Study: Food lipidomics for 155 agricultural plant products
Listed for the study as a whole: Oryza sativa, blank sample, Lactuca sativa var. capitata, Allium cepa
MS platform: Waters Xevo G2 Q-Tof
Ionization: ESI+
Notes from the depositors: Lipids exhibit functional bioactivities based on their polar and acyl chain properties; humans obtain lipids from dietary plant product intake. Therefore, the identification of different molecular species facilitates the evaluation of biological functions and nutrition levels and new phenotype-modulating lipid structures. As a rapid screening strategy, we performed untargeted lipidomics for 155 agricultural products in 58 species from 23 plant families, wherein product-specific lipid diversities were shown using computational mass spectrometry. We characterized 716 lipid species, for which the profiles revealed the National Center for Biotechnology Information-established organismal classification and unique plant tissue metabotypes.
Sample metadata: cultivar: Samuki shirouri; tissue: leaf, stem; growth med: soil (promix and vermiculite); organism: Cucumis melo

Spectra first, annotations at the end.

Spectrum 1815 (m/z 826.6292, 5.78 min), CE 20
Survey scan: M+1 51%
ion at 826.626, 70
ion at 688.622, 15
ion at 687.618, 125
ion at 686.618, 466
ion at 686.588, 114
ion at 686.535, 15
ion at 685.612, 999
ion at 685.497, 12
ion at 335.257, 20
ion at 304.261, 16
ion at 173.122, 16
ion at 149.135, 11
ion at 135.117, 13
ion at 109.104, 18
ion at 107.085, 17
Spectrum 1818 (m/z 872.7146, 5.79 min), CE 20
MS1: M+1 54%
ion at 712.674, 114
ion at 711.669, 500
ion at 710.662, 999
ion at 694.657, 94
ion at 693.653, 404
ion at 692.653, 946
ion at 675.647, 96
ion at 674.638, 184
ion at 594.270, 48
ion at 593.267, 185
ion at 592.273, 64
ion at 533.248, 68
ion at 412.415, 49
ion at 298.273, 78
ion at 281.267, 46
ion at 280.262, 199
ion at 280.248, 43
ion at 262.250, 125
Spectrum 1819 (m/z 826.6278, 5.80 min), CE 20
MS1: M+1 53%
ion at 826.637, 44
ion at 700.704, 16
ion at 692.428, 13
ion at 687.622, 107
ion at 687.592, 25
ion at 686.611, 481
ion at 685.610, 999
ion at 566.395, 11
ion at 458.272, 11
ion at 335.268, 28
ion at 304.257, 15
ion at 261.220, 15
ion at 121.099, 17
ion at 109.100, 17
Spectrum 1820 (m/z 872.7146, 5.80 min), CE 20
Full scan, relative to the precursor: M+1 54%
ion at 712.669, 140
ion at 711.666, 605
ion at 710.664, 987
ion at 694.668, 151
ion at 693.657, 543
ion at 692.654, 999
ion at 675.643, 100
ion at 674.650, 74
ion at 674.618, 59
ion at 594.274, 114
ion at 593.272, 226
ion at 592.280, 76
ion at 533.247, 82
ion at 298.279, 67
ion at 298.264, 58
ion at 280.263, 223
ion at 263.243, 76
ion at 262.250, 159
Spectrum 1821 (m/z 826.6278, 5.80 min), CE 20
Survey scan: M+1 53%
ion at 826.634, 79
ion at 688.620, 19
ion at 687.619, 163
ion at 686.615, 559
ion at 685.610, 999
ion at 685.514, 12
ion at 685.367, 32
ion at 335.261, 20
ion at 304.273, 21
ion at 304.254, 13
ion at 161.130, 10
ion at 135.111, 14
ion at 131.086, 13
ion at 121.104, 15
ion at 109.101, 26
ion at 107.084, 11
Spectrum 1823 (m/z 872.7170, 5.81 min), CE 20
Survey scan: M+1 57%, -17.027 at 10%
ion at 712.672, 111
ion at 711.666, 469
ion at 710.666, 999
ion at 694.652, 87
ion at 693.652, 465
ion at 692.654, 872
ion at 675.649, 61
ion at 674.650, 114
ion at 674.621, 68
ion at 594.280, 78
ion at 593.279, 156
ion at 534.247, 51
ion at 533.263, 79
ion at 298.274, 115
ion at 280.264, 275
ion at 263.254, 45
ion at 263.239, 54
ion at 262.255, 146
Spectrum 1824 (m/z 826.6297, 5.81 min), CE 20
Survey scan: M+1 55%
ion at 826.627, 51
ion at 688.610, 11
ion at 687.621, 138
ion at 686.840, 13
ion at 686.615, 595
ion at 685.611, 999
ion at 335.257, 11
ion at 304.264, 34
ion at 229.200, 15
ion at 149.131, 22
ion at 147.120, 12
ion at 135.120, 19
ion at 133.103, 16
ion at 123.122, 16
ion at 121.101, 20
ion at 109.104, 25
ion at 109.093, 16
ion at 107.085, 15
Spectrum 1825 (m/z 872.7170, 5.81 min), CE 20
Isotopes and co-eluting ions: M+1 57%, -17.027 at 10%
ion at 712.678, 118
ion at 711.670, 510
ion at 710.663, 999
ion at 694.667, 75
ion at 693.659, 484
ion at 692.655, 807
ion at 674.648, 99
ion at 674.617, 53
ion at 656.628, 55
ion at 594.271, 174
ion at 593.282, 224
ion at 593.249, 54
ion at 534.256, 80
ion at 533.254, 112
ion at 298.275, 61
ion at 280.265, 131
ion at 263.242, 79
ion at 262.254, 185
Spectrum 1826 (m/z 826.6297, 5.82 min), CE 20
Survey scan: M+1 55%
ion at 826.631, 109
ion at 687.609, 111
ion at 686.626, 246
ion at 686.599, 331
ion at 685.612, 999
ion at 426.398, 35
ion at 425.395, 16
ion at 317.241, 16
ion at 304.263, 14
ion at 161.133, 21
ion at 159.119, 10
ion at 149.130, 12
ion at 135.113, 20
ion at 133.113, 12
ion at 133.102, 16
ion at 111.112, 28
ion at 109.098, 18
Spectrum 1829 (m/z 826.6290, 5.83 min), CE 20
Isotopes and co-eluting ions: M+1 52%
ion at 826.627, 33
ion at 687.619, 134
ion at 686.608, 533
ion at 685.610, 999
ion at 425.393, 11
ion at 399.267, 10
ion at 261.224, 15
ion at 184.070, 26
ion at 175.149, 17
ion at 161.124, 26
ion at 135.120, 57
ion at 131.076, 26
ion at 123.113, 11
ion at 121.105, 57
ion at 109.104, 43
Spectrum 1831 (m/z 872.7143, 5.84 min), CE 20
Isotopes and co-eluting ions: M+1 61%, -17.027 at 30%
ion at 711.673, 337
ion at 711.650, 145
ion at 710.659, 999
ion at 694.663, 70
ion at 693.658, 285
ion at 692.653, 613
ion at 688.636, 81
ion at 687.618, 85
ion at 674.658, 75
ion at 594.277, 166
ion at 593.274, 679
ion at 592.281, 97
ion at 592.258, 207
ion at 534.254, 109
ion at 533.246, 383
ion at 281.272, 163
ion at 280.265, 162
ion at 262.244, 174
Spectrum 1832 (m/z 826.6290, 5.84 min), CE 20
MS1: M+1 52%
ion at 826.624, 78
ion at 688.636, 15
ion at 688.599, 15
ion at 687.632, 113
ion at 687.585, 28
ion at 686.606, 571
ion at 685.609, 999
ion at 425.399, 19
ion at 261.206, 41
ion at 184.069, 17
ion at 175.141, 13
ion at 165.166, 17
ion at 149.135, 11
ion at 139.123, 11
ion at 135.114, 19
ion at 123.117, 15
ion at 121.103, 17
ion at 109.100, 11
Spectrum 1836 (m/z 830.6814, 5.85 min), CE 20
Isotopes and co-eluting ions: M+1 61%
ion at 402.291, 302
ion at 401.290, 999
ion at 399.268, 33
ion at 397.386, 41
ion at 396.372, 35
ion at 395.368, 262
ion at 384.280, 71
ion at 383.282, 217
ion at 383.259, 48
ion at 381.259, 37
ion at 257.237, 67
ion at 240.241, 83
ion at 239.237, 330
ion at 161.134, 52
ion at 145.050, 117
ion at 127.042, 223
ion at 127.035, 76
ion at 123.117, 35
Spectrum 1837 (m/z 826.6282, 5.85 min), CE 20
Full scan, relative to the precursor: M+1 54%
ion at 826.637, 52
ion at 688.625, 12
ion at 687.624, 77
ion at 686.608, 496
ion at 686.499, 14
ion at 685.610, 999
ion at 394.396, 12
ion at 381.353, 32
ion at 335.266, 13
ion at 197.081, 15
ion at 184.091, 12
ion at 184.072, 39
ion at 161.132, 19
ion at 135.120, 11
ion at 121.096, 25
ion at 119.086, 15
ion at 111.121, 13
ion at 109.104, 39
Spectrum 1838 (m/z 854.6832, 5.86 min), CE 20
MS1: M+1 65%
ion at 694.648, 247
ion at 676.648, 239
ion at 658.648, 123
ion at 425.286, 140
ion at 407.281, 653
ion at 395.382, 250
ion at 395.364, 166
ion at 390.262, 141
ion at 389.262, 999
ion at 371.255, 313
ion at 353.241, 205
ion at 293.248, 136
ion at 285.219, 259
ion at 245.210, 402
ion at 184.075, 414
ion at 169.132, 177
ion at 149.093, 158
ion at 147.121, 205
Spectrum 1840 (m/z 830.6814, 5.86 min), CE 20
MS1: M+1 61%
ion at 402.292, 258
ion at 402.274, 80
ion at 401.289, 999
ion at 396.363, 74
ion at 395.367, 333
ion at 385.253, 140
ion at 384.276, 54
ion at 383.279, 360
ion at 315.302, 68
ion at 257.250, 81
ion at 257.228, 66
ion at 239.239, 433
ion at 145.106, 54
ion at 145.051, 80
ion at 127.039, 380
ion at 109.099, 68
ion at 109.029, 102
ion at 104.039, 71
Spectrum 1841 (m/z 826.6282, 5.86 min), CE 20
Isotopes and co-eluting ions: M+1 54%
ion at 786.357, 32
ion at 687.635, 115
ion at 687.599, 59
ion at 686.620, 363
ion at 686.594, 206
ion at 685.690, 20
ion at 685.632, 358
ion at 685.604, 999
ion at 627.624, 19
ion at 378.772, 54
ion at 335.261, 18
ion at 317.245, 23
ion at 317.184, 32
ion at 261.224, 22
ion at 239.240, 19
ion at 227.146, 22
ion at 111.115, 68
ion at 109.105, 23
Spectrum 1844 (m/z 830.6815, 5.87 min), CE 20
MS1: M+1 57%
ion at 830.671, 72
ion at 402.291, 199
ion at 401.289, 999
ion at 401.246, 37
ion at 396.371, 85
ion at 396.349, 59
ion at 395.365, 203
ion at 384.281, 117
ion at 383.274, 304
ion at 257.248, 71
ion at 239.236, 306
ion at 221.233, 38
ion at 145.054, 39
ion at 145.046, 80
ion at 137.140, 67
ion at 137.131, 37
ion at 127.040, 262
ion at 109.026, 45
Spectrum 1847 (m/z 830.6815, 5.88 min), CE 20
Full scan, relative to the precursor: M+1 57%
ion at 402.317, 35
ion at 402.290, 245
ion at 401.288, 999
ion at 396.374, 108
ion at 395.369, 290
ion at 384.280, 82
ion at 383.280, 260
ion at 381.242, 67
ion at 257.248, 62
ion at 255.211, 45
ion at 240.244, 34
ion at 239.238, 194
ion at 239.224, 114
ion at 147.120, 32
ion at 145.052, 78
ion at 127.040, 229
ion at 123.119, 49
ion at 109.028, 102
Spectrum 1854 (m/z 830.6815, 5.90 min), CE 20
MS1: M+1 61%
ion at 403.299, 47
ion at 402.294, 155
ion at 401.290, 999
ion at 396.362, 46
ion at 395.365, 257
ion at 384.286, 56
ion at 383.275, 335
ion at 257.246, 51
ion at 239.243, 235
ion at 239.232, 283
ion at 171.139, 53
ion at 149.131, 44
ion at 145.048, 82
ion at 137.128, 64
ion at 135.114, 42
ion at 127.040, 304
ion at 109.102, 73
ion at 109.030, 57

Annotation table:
1815 (826.6292): Lipid: PE 42:3 (C47H88NO8P, [M+H]+).
Annotated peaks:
- 826.626 = C47H89NO8P+ (precursor)
- 686.618 = C41H85NO4P+
- 685.612 = C45H81O4+
1818 (872.7146): Ion C50H98NO10+, likely [M+H]+ of C50H97NO10; structure open. Likely class: Sphingolipids.
Annotated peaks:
- 711.669 = C48H87O3+
- 710.662 = C44H88NO5+
- 693.653 = C48H85O2+
- 692.653 = C44H86NO4+
- 675.647 = C48H83O+
- 674.638 = C44H84NO3+
- 412.415 = C26H54NO2+
- 298.273 = C18H36NO2+
- 280.262 = C18H34NO+
1819 (826.6278): [M+H]+ of PE 42:3, C47H88NO8P (rule-based lipid annotation).
Annotated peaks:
- 826.637 = C47H89NO8P+ (precursor)
- 685.610 = C45H81O4+
1820 (872.7146): Ion C50H98NO10+, likely [M+H]+ of C50H97NO10; structure open. Likely class: Sphingolipids.
Annotated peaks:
- 711.666 = C48H87O3+
- 710.664 = C44H88NO5+
- 694.668 = C44H88NO4+
- 693.657 = C48H85O2+
- 692.654 = C44H86NO4+
- 675.643 = C48H83O+
- 674.650 = C44H84NO3+
- 280.263 = C18H34NO+
- 262.250 = C18H32N+
1821 (826.6278): PE 42:3, C47H88NO8P, [M+H]+; phosphatidylethanolamine by its class-specific fragments. Only the total of carbons and double bonds is known.
Annotated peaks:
- 826.634 = C47H89NO8P+ (precursor)
- 685.610 = C45H81O4+
1823 (872.7170): Ion C50H98NO10+, likely [M+H]+ of C50H97NO10; structure open. Likely class: Sphingolipids.
Annotated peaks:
- 711.666 = C48H87O3+
- 710.666 = C44H88NO5+
- 694.652 = C47H84NO2+
- 693.652 = C48H85O2+
- 692.654 = C44H86NO4+
- 675.649 = C48H83O+
- 674.650 = C44H84NO3+
- 298.274 = C18H36NO2+
- 280.264 = C18H34NO+
- 263.239 = C18H31O+
- 262.255 = C18H32N+
1824 (826.6297): phosphatidylethanolamine; PE 42:3; C47H88NO8P; [M+H]+.
Annotated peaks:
- 826.627 = C47H89NO8P+ (precursor)
- 685.611 = C45H81O4+
1825 (872.7170): Ion C50H98NO10+, likely [M+H]+ of C50H97NO10; structure open. Likely class: Sphingolipids.
Annotated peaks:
- 712.678 = C44H90NO5+
- 711.670 = C48H87O3+
- 710.663 = C44H88NO5+
- 694.667 = C44H88NO4+
- 693.659 = C48H85O2+
- 692.655 = C44H86NO4+
- 674.648 = C44H84NO3+
- 298.275 = C18H36NO2+
- 280.265 = C18H34NO+
- 262.254 = C18H32N+
1826 (826.6297): Level 3: PE 42:3 | C47H88NO8P | [M+H]+.
Annotated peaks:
- 826.631 = C47H89NO8P+ (precursor)
- 685.612 = C45H81O4+
1829 (826.6290): Lipid: PE 42:3 (C47H88NO8P, [M+H]+). Sum composition; the individual chains are not resolved.
Annotated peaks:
- 826.627 = C47H89NO8P+ (precursor)
- 686.608 = C44H80NO4+
- 685.610 = C45H81O4+
1831 (872.7143): Ion C50H98NO10+, likely [M+H]+ of C50H97NO10; structure open. Likely class: Sphingolipids.
Annotated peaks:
- 711.650 = C44H87O6+
- 692.653 = C44H86NO4+
- 687.618 = C41H83O7+
- 674.658 = C48H84N+
- 280.265 = C18H34NO+
1832 (826.6290): [M+H]+ of PE 42:3, C47H88NO8P (rule-based lipid annotation). Sum composition; the individual chains are not resolved.
Annotated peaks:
- 826.624 = C47H89NO8P+ (precursor)
- 687.632 = C45H83O4+
- 261.206 = C14H29O4+
1836 (830.6814): Composition C51H92NO7+; not identified further. Likely class: Steroids and steroid derivatives.
Annotated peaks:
- 401.290 = C22H41O6+
- 397.386 = C29H49+
- 395.368 = C29H47+
- 383.259 = C25H35O3+
- 239.237 = C16H31O+
- 161.134 = C12H17+
- 145.050 = C6H9O4+
1837 (826.6282): PE 42:3, C47H88NO8P, [M+H]+; phosphatidylethanolamine by its class-specific fragments.
Annotated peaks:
- 826.637 = C47H89NO8P+ (precursor)
- 686.608 = C44H80NO4+
- 685.610 = C45H81O4+
1838 (854.6832): No annotation.
1840 (830.6814): Ion C51H92NO7+, likely [M+NH4]+ of C51H88O7; structure open. Likely class: Steroids and steroid derivatives.
Annotated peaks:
- 401.289 = C22H41O6+
- 396.363 = C28H46N+
- 395.367 = C29H47+
- 385.253 = C28H33O+
- 384.276 = C21H38NO5+
- 383.279 = C22H39O5+
- 315.302 = C23H39+
- 257.250 = C16H33O2+
- 257.228 = C19H29+
- 239.239 = C16H31O+
- 127.039 = C6H7O3+
- 109.029 = C6H5O2+
Possible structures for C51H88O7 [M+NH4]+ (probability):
- 30% CCCCCCCCCCCCCCCC(=O)OCC1OC(OC2CCC3(C)C(CC=C4C3CCC3(C)C4CCC3C(C)C=CC(CC)C(C)C)C2)C(O)C(O)C1O
- 70% something else
1841 (826.6282): Fragments are those of a phosphatidylethanolamine. Mass fits PE 42:3, C47H88NO8P, as [M+H]+. Only the total of carbons and double bonds is known.
Annotated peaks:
- 686.620 = C41H85NO4P+
1844 (830.6815): Ion C51H92NO7+, likely [M+NH4]+ of C51H88O7; structure open. Likely class: Steroids and steroid derivatives.
Annotated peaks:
- 401.289 = C22H41O6+
- 396.349 = C24H46NO3+
- 395.365 = C29H47+
- 383.274 = C29H35+
- 257.248 = C16H33O2+
- 239.236 = C16H31O+
- 127.040 = C6H7O3+
Possible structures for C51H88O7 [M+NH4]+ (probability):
- 30% CCCCCCCCCCCCCCCC(=O)OCC1OC(OC2CCC3(C)C(CC=C4C3CCC3(C)C4CCC3C(C)C=CC(CC)C(C)C)C2)C(O)C(O)C1O
- 70% something else
1847 (830.6815): Ion C51H92NO7+, likely [M+NH4]+ of C51H88O7; structure open. Likely class: Steroids and steroid derivatives.
Annotated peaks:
- 395.369 = C29H47+
- 383.280 = C22H39O5+
- 381.242 = C25H33O3+
- 257.248 = C16H33O2+
- 255.211 = C19H27+
- 239.238 = C16H31O+
- 127.040 = C6H7O3+
- 109.028 = C6H5O2+
Possible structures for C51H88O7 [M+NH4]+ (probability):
- 30% CCCCCCCCCCCCCCCC(=O)OCC1OC(OC2CCC3(C)C(CC=C4C3CCC3(C)C4CCC3C(C)C=CC(CC)C(C)C)C2)C(O)C(O)C1O
- 70% something else
1854 (830.6815): Ion C51H92NO7+, likely [M+NH4]+ of C51H88O7; structure open. Likely class: Steroids and steroid derivatives.
Annotated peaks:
- 401.290 = C22H41O6+
- 396.362 = C28H46N+
- 395.365 = C29H47+
- 257.246 = C16H33O2+
- 171.139 = C10H19O2+
- 149.131 = C11H17+
- 145.048 = C6H9O4+
- 127.040 = C6H7O3+
- 109.102 = C8H13+
Possible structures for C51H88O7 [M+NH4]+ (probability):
- 30% CCCCCCCCCCCCCCCC(=O)OCC1OC(OC2CCC3(C)C(CC=C4C3CCC3(C)C4CCC3C(C)C=CC(CC)C(C)C)C2)C(O)C(O)C1O
- 70% something else
